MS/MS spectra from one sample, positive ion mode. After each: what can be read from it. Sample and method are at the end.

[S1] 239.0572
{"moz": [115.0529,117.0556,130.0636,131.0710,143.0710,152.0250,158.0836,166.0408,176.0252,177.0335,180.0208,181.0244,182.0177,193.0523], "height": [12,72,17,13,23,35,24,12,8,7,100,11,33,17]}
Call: Likely formula C11H11ClN2O2 ([M+H]+, ion C11H12ClN2O2+). Confidence 1.00. Eluted at 4.0 min.
Assigned peaks: 115.0529 C9H7+ | 130.0636 C9H8N+ | 152.0250 C8H7ClN+ | 166.0408 C9H9ClN+ | 176.0252 C10H7ClN+ | 180.0208 C9H7ClNO+ | 193.0523 C10H10ClN2+
Chance of each structure for C11H11ClN2O2 [M+H]+: 0.13 NC(Cc1c[nH]c2cc(Cl)ccc12)C(=O)O | 0.11 NC(Cc1c[nH]c2c(Cl)cccc12)C(=O)O | 0.05 2-amino-3-(4-chloro-1H-indol-3-yl)propanoic acid, NC(Cc1c[nH]c2cccc(Cl)c12)C(=O)O | 0.71 something else

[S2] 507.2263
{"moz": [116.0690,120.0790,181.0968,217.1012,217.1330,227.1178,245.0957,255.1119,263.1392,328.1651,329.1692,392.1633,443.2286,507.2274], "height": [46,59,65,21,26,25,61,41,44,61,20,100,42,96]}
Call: Likely formula C24H34N4O6S ([M+H]+, ion C24H35N4O6S+). Class: Polypeptides. Confidence 0.95. Eluted at 4.4 min.
Assigned peaks: 116.0690 C5H10NO2+ | 120.0790 C8H10N+ | 507.2274 C24H35N4O6S+ (precursor)
Chance of each structure for C24H34N4O6S [M+H]+: 0.11 CS(=O)CCC(N)C(=O)N1CCCC1C(=O)NC(Cc1ccccc1)C(=O)N1CCCC1C(=O)O (in silico) | 0.89 something else

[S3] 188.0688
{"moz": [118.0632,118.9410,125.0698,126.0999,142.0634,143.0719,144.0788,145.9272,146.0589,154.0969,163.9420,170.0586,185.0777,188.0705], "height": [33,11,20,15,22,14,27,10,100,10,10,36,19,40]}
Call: Ion formula C11H10NO2+; adduct and structure open. Confidence 0.99. Eluted at 4.6 min.
Assigned peaks: 118.0632 C8H8N+ | 142.0634 C10H8N+ | 144.0788 C10H10N+ | 146.0589 C9H8NO+ | 170.0586 C11H8NO+ | 188.0705 C11H10NO2+ (precursor)

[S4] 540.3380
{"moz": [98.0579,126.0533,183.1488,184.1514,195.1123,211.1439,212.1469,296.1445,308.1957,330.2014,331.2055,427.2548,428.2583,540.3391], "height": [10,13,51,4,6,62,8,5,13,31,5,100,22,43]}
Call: Likely formula C26H45N5O7 ([M+H]+, ion C26H46N5O7+). Class: Polypeptides. Confidence 0.96. Eluted at 4.6 min.
Assigned peaks: 126.0533 C6H8NO2+ | 183.1488 C10H19N2O+ | 195.1123 C10H15N2O2+ | 308.1957 C16H26N3O3+ | 540.3391 C26H46N5O7+ (precursor)
Chance of each structure for C26H45N5O7 [M+H]+: 0.46 CCC(C)C(N)C(=O)N1CCCC1C(=O)N1CCCC1C(=O)NC(CC(C)C)C(=O)NC(C(=O)O)C(C)O | 0.04 CCC(C)C(N)C(=O)N1CCCC1C(=O)N1CCCC1C(=O)NC(C(=O)NC(C(=O)O)C(C)O)C(C)CC (in silico) | 0.03 CC(C)CC(N)C(=O)N1CCCC1C(=O)N1CCCC1C(=O)NC(CC(C)C)C(=O)NC(C(=O)O)C(C)O (in silico) | 0.47 something else

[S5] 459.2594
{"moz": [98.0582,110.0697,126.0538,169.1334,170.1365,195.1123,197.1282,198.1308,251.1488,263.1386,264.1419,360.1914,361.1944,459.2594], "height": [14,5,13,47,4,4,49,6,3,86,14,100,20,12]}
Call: Likely formula C24H34N4O5 ([M+H]+, ion C24H35N4O5+). Class: Polypeptides. Confidence 1.00. Eluted at 4.7 min.
Assigned peaks: 98.0582 C5H8NO+ | 110.0697 C5H8N3+ | 126.0538 C6H8NO2+ | 169.1334 C9H17N2O+ | 195.1123 C10H15N2O2+ | 197.1282 C10H17N2O2+ | 459.2594 C24H35N4O5+ (precursor)
Chance of each structure for C24H34N4O5 [M+H]+: 0.23 CC(C)C(N)C(=O)N1CCCC1C(=O)N1CCCC1C(=O)NC(Cc1ccccc1)C(=O)O (in silico) | 0.77 something else

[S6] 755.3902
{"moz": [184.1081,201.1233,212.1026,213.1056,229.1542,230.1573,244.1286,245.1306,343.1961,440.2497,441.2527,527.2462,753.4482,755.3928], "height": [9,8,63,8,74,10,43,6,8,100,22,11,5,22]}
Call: Likely formula C33H54N8O12 ([M+H]+, ion C33H55N8O12+). Confidence 0.97. Eluted at 4.8 min.

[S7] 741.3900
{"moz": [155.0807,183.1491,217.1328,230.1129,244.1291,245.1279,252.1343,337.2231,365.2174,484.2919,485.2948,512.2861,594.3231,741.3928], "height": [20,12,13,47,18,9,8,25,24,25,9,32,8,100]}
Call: Likely formula C36H52N8O9 ([M+H]+, ion C36H53N8O9+). Confidence 0.98. Eluted at 4.9 min.
Assigned peaks: 155.0807 C7H11N2O2+ | 183.1491 C10H19N2O+ | 217.1328 C13H17N2O+ | 741.3928 C36H53N8O9+ (precursor)
Chance of each structure for C36H52N8O9 [M+H]+: 0.48 CCC(C)C(NC(=O)C1CCCN1C(=O)CNC(=O)C1CCCN1C(=O)C(N)Cc1ccccc1)C(=O)N1CCCC1C(=O)NC(CC(N)=O)C(=O)O | 0.52 something else

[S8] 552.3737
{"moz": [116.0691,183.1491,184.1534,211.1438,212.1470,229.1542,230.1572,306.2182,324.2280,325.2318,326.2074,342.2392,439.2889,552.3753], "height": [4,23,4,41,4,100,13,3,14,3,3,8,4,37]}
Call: Likely formula C28H49N5O6 ([M+H]+, ion C28H50N5O6+). Class: Carboxylic acids and derivatives. Confidence 0.96. Eluted at 6.0 min.
Assigned peaks: 116.0691 C5H10NO2+ | 183.1491 C10H19N2O+ | 324.2280 C17H30N3O3+ | 552.3753 C28H50N5O6+ (precursor)
Chance of each structure for C28H49N5O6 [M+H]+: 0.33 CC(C)CC(N)C(=O)N1CCCC1C(=O)NC(CC(C)C)C(=O)N1CCCC1C(=O)NC(CC(C)C)C(=O)O | 0.10 CCC(C)C(N)C(=O)N1CCCC1C(=O)NC(C(=O)N1CCCC1C(=O)NC(C(=O)O)C(C)CC)C(C)CC (in silico) | 0.57 something else

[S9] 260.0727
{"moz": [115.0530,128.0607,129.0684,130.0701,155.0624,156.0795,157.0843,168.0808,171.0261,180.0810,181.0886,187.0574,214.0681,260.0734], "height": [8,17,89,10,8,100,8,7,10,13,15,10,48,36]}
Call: Likely formula C14H13NO2S ([M+H]+, ion C14H14NO2S+). Confidence 0.95. Eluted at 6.2 min.
Assigned peaks: 115.0530 C9H7+ | 129.0684 C10H9+ | 156.0795 C11H10N+ | 171.0261 C11H7S+ | 187.0574 C12H11S+ | 214.0681 C13H12NS+ | 260.0734 C14H14NO2S+ (precursor)

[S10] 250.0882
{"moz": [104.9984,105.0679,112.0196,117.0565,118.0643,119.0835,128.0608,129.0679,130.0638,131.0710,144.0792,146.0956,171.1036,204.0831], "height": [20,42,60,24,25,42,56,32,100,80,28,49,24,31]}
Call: Likely formula C13H15NO2S ([M+H]+, ion C13H16NO2S+). Confidence 0.86. Eluted at 6.3 min.
Assigned peaks: 104.9984 C3H5O2S+ | 105.0679 C8H9+ | 112.0196 C5H6NS+ | 118.0643 C8H8N+ | 119.0835 C9H11+ | 129.0679 C10H9+ | 130.0638 C9H8N+ | 144.0792 C10H10N+ | 146.0956 C10H12N+ | 204.0831 C12H14NS+

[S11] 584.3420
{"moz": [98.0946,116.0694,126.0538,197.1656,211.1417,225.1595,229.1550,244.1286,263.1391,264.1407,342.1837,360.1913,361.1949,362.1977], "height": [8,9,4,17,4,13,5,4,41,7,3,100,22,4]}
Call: Likely formula C31H45N5O6 ([M+H]+, ion C31H46N5O6+). Class: Polypeptides. Confidence 0.94. Eluted at 6.6 min.
Assigned peaks: 98.0946 C6H12N+ | 116.0694 C5H10NO2+ | 126.0538 C6H8NO2+

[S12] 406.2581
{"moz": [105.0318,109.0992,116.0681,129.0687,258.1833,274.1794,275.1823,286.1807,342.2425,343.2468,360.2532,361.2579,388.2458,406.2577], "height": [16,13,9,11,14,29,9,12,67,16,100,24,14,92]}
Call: Likely formula C23H35NO5 ([M+H]+, ion C23H36NO5+). Confidence 0.93. Eluted at 6.9 min.
Assigned peaks: 105.0318 C7H5O+ | 109.0992 C8H13+ | 116.0681 C5H10NO2+ | 129.0687 C10H9+ | 258.1833 C17H24NO+ | 274.1794 C17H24NO2+ | 286.1807 C18H24NO2+ | 342.2425 C22H32NO2+ | 360.2532 C22H34NO3+ | 388.2458 C23H34NO4+ | 406.2577 C23H36NO5+ (precursor)

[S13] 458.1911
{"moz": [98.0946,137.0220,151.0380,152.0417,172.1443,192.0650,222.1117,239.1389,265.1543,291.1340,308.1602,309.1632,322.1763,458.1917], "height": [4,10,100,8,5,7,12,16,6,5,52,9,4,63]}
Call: Likely formula C23H27N3O7 ([M+H]+, ion C23H28N3O7+). Class: Benzene and substituted derivatives. Confidence 0.94. Eluted at 7.2 min.
Assigned peaks: 98.0946 C6H12N+ | 137.0220 C7H5O3+ | 151.0380 C8H7O3+ | 192.0650 C10H10NO3+ | 222.1117 C12H16NO3+ | 458.1917 C23H28N3O7+ (precursor)
Chance of each structure for C23H27N3O7 [M+H]+: 0.11 COc1cccc(C(=O)NCCCCNC(=O)C2N=C(c3cccc(O)c3O)OC2C)c1O (in silico) | 0.89 something else

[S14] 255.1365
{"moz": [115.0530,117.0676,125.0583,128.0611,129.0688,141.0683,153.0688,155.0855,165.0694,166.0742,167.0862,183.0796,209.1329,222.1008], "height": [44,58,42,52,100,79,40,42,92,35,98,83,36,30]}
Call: Ion formula C17H19O2+; adduct and structure open. Confidence 1.00. Eluted at 7.4 min.
Assigned peaks: 115.0530 C9H7+ | 117.0676 C9H9+ | 125.0583 C7H9O2+ | 129.0688 C10H9+ | 141.0683 C11H9+ | 153.0688 C12H9+ | 155.0855 C12H11+ | 165.0694 C13H9+ | 183.0796 C13H11O+ | 209.1329 C16H17+

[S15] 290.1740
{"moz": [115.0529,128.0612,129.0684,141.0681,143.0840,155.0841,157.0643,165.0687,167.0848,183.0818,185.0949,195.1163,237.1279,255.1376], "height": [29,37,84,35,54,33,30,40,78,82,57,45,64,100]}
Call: Ion formula C17H24NO3+; adduct and structure open. Confidence 0.98. Eluted at 7.4 min.
Assigned peaks: 115.0529 C9H7+ | 129.0684 C10H9+ | 141.0681 C11H9+ | 143.0840 C11H11+ | 155.0841 C12H11+ | 157.0643 C11H9O+ | 185.0949 C13H13O+ | 195.1163 C15H15+ | 237.1279 C17H17O+ | 255.1376 C17H19O2+

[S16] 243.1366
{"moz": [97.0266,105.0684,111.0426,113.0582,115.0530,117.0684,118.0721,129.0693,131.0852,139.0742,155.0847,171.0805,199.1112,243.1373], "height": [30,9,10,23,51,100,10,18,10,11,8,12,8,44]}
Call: Ion formula C16H19O2+; adduct and structure open. Confidence 0.99. Eluted at 7.5 min.
Assigned peaks: 97.0266 C5H5O2+ | 105.0684 C8H9+ | 111.0426 C6H7O2+ | 113.0582 C6H9O2+ | 115.0530 C9H7+ | 117.0684 C9H9+ | 129.0693 C10H9+ | 131.0852 C10H11+ | 139.0742 C8H11O2+ | 155.0847 C12H11+ | 171.0805 C12H11O+ | 199.1112 C14H15O+ | 243.1373 C16H19O2+ (precursor)

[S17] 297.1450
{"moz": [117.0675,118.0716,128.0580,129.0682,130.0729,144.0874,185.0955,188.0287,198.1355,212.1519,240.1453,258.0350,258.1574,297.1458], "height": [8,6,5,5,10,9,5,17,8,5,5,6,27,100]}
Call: Ion formula C17H22NaO3+; adduct and structure open. Another ion of the same compound would help confirm this. Confidence 0.96. Eluted at 7.6 min.
Assigned peaks: 129.0682 C10H9+ | 185.0955 C13H13O+ | 297.1458 C17H22NaO3+ (precursor)

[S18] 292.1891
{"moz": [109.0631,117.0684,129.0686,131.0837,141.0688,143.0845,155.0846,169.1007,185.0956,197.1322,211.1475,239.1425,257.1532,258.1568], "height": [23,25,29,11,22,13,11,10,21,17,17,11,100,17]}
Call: Likely formula C17H22O3 ([M+NH4]+, ion C17H26NO3+). Confidence 0.92. Eluted at 7.6 min.
Assigned peaks: 109.0631 C7H9O+ | 117.0684 C9H9+ | 129.0686 C10H9+ | 131.0837 C10H11+ | 141.0688 C11H9+ | 143.0845 C11H11+ | 155.0846 C12H11+ | 197.1322 C15H17+ | 211.1475 C16H19+ | 239.1425 C17H19O+ | 257.1532 C17H21O2+

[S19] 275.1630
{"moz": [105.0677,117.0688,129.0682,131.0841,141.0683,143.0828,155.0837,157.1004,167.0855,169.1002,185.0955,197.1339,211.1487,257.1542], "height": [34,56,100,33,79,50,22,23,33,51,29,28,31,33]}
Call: Ion formula C17H23O3+; adduct and structure open. Confidence 1.00. Eluted at 7.7 min.
Assigned peaks: 105.0677 C8H9+ | 117.0688 C9H9+ | 129.0682 C10H9+ | 131.0841 C10H11+ | 141.0683 C11H9+ | 143.0828 C11H11+ | 155.0837 C12H11+ | 157.1004 C12H13+ | 169.1002 C13H13+ | 185.0955 C13H13O+ | 257.1542 C17H21O2+

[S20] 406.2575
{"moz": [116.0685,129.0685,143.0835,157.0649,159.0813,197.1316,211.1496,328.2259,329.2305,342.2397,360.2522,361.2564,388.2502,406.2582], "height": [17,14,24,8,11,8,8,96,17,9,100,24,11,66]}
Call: Likely formula C23H35NO5 ([M+H]+, ion C23H36NO5+). Confidence 0.91. Eluted at 7.9 min.
Assigned peaks: 116.0685 C5H10NO2+ | 129.0685 C10H9+ | 143.0835 C11H11+ | 157.0649 C11H9O+ | 197.1316 C15H17+ | 328.2259 C21H30NO2+ | 342.2397 C22H32NO2+ | 360.2522 C22H34NO3+ | 406.2582 C23H36NO5+ (precursor)

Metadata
Organism: Photorhabdus
Instrument: impact
Preparation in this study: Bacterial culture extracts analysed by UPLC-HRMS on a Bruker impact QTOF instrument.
Study: Xenorhabdus Photorhabdus GoetheUni
Keywords: Xenorhabdus, Photorhabus
MassIVE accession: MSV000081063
